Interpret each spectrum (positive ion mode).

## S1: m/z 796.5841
184.0735 100 C5H15NO4P+
796.5748 4
Annotation: C45H83NO8P+; most likely C45H82NO8P as [M+H]+. No structure assigned.

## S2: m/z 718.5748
184.0734 100 C5H15NO4P+
718.5744 3 C40H81NO7P+ (precursor)
Annotation: C40H81NO7P+; most likely C40H80NO7P as [M+H]+. No structure assigned.

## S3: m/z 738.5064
120.9661 33
164.0082 100 C2H8NNaO4P+
184.0733 6
429.1732 4
527.9124 4
575.5029 37
587.7596 4
597.4852 79 C37H66NaO4+ (C2H8NO4P lost)
695.4557 22
738.5004 23 C39H74NNaO8P+ (precursor)
Annotation: Composition C39H74NNaO8P+; not identified further.

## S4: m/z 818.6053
82.9536 3
87.9929 3
100.8813 4
184.0733 100 C5H15NO4P+
463.0598 4
677.5468 21 C38H78O7P+ (C10H7N lost)
Annotation: Lipid: PC O-40:7 (C48H84NO7P, [M+H]+). Sum composition; the individual chains are not resolved.

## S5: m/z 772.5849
184.0734 100 C5H15NO4P+
Annotation: Composition C43H83NO8P+; not identified further.

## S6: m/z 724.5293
59.0494 12 C3H7O+
63.0765 8
93.0699 13 C7H9+
157.9315 11
335.2575 100 C21H35O3+
390.2761 15 C20H41NO4P+
477.7661 12
Annotation: C41H75NO7P+; most likely C41H74NO7P as [M+H]+. No structure assigned. Class: Glycerophospholipids.

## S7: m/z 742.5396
184.0735 100 C5H15NO4P+
601.5197 53 C39H69O4+ (C2H8NO4P lost)
Annotation: Composition C41H77NO8P+; not identified further.

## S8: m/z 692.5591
184.0734 100 C5H15NO4P+
692.5595 3 C38H79NO7P+ (precursor)
Annotation: Lipid PC O-30:0 (C38H78NO7P, [M+H]+); chains and positions are not fixed.

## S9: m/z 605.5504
57.0702 12 C4H9+
69.0702 7 C5H9+
71.0858 13 C5H11+
81.0698 15 C6H9+
83.0858 14 C6H11+
95.0860 20 C7H11+
97.1012 16 C7H13+
109.1011 16 C8H13+
123.1168 5 C9H15+
605.5506 100 C39H73O4+ (precursor)
Annotation: Composition C39H73O4+; not identified further.

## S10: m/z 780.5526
86.0964 11 C5H12N+
146.9816 37 C2H5NaO4P+
184.0734 100
185.0772 10
274.3232 5
575.5021 9
597.4852 70
669.0660 6
721.4761 24 C39H71NaO8P+ (C3H9N lost)
780.5438 10 C42H80NNaO8P+ (precursor)
Annotation: Composition C42H80NNaO8P+; not identified further.

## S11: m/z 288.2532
70.0653 3
88.0758 49 C4H10NO+
106.0864 100 C4H12NO2+ (C12H22O lost)
227.2004 20 C14H27O2+ (C2H7NO lost)
288.2538 31 C16H34NO3+ (precursor)
Annotation: Lauryl diethanolamide, CCCCCCCCCCCC(=O)N(CCO)CCO or a close isomer (C16H33NO3, [M+H]+). Class: Fatty Acyls.
Chance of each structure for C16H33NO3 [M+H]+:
- Lauryl diethanolamide, CCCCCCCCCCCC(=O)N(CCO)CCO 0.16
- not listed 0.84

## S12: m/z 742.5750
81.0700 3
86.0965 2
95.0854 4
184.0732 100 C5H15NO4P+
265.2528 2
339.2885 5 C21H39O3+
601.5189 53 C39H69O4+ (C3H12NO3P lost)
602.5233 3
742.5759 3 C42H81NO7P+ (precursor)
Annotation: [M+H]+ of PC O-34:3, C42H80NO7P (rule-based lipid annotation).

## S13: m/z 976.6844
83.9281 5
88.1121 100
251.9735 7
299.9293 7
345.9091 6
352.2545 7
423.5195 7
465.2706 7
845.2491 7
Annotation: No annotation.

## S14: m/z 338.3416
57.0704 14 C4H9+
69.0701 15 C5H9+
83.0856 27 C6H11+
95.0855 15 C7H11+
97.1012 26 C7H13+
111.1168 18 C8H15+
135.1167 13 C10H15+
303.3043 37 C22H39+ (H2O + NH3 lost)
321.3149 36 C22H41O+ (NH3 lost)
338.3417 100 C22H44NO+ (precursor)
Annotation: Lipid FA 22:1 amide (C22H43NO, [M+H]+), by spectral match.

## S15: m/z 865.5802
81.0700 3
83.0862 2
95.0856 5 C7H11+
97.1013 4 C7H13+
109.1007 3
156.1634 3
287.1680 3
514.4252 4
605.5513 100 C39H73O4+
612.6412 3
Annotation: Lipid PI 36:1 (C45H85O13P, [M+H]+); chains and positions are not fixed.

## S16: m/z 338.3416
69.0701 15 C5H9+
81.0700 12 C6H9+
83.0857 20 C6H11+
95.0857 18 C7H11+
97.1011 19 C7H13+
111.1167 17 C8H15+
135.1170 13 C10H15+
303.3045 33 C22H39+ (H2O + NH3 lost)
321.3152 31 C22H41O+ (NH3 lost)
338.3419 100 C22H44NO+ (precursor)
Annotation: Lipid FA 22:1 amide (C22H43NO, [M+H]+), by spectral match. Double-bond position and branching are not determined.

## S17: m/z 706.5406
86.0964 3
109.0357 2
163.9399 3
184.0734 100 C5H15NO4P+
185.0776 3
410.9545 3
Annotation: Fragments are those of a phosphatidylcholine. Mass fits PC 30:0, C38H76NO8P, as [M+H]+.

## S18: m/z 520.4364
57.0703 5 C4H9+
62.9731 2
177.0547 100 C10H9O3+
184.0737 25 C9H12O4+•
195.0661 3
217.1654 2
233.1176 12 C14H17O3+
Annotation: C32H58NO4+; most likely C32H54O4 as [M+NH4]+. No structure assigned.

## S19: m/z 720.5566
184.0735 100 C5H15NO4P+
185.0771 15
186.0779 6
285.2428 4 C17H33O3+
313.2717 3
523.4709 3
Annotation: Lipid: PC 31:0 (C39H78NO8P, [M+H]+).

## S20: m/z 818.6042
114.1272 2
114.8397 2
135.0806 3
184.0735 100 C5H15NO4P+
188.9386 2
214.2686 2
262.1662 2
426.2337 3
811.1829 3
Annotation: ether phosphatidylcholine; PC O-40:7; C48H84NO7P; [M+H]+.

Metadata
Organism: Homo sapiens
MS platform: Thermo Q Exactive Orbitrap
Extract: butanol-methanol 1:1
Material: prostate cancer cells
Strain: 22Rv1
Genotype: THEM6 knockout 2 (CRISPR)
This injection: chromatography: Reversed phase; Acquity CSH C18 (100 x 2.1mm, 1.7um); condition: 22rv1_T6_KO2
Data set: THEM6-mediated lipid remodelling sustains stress resistance in cancer (Part 2)
Repository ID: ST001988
